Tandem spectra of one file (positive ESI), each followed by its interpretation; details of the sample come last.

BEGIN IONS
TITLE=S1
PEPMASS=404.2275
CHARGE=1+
79.0543 2
81.0700 16 C6H9+
109.0648 11 C7H9O+
113.0596 100 C6H9O2+
141.0908 32 C8H13O2+
169.0858 5 C9H13O3+
181.0858 11 C10H13O3+
187.0963 4 C9H15O4+
213.1120 51 C11H17O4+
END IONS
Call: Likely formula C19H30O8 ([M+NH4]+, ion C19H34NO8+). RT 4.5 min.

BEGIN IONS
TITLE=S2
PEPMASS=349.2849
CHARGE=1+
81.0448 8 C4H5N2+
81.0700 6 C6H9+
83.0856 5 C6H11+
95.0239 6 C4H3N2O+
95.0604 4 C5H7N2+
95.0855 6 C7H11+
97.1011 3
107.0604 4
109.1013 4
111.0552 7 C5H7N2O+
113.0345 38 C4H5N2O2+
123.0552 8 C6H7N2O+
133.0758 5 C8H9N2+
135.0804 4
135.0914 25 C8H11N2+
144.1019 6 C7H14NO2+
147.0914 9 C9H11N2+
149.1073 15 C9H13N2+
161.1072 5 C10H13N2+
163.1229 2
187.1225 2
207.1169 6
209.1323 2
219.0567 2
259.0877 3
313.2633 46 C21H33N2+
331.2742 100 C21H35N2O+
END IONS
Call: Likely formula C21H36N2O2 ([M+H]+, ion C21H37N2O2+). RT 4.5 min.

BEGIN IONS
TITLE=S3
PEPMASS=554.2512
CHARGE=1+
133.0647 3
135.0804 18 C9H11O+
143.0703 100 C7H11O3+
173.0961 9 C12H13O+
191.1066 2
209.0726 7 C12H14ClO+
209.1170 6 C12H17O3+
227.0835 3
259.1324 2
277.1431 27 C16H21O4+
301.1197 32 C15H22ClO4+
END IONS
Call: Likely formula C28H37ClO8 ([M+NH4]+, ion C28H41ClNO8+). RT 4.6 min.

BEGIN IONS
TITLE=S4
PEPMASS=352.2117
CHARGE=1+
83.0492 2
101.0596 49 C5H9O2+
134.0598 100 C8H8NO+
143.0701 9 C7H11O3+
178.0860 2
210.1357 3
216.1018 5
234.1123 60 C13H16NO3+
252.1591 7 C14H22NO3+
264.1588 3
277.1429 3
334.2007 7 C19H28NO4+
352.2117 21 C19H30NO5+ precursor
END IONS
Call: Likely formula C19H29NO5 ([M+H]+, ion C19H30NO5+). RT 4.6 min.

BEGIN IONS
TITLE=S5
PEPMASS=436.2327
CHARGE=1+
109.0648 2
139.0753 7 C8H11O2+
148.0756 3
167.0703 21 C9H11O3+
185.0807 3
233.1171 2
234.1205 3
318.1334 100 C17H20NO5+
436.2330 35 C23H34NO7+ precursor
END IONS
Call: Ion formula probably C23H34NO7+. RT 4.6 min.

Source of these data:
Organism: Homo sapiens
Instrument: Q Exactive
Clinical group: no disease reported
Method: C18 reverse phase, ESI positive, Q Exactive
Extract: methanol-water (1:1)
Material: tooth powder
Dataset: phase2 1000 teeth
Accession: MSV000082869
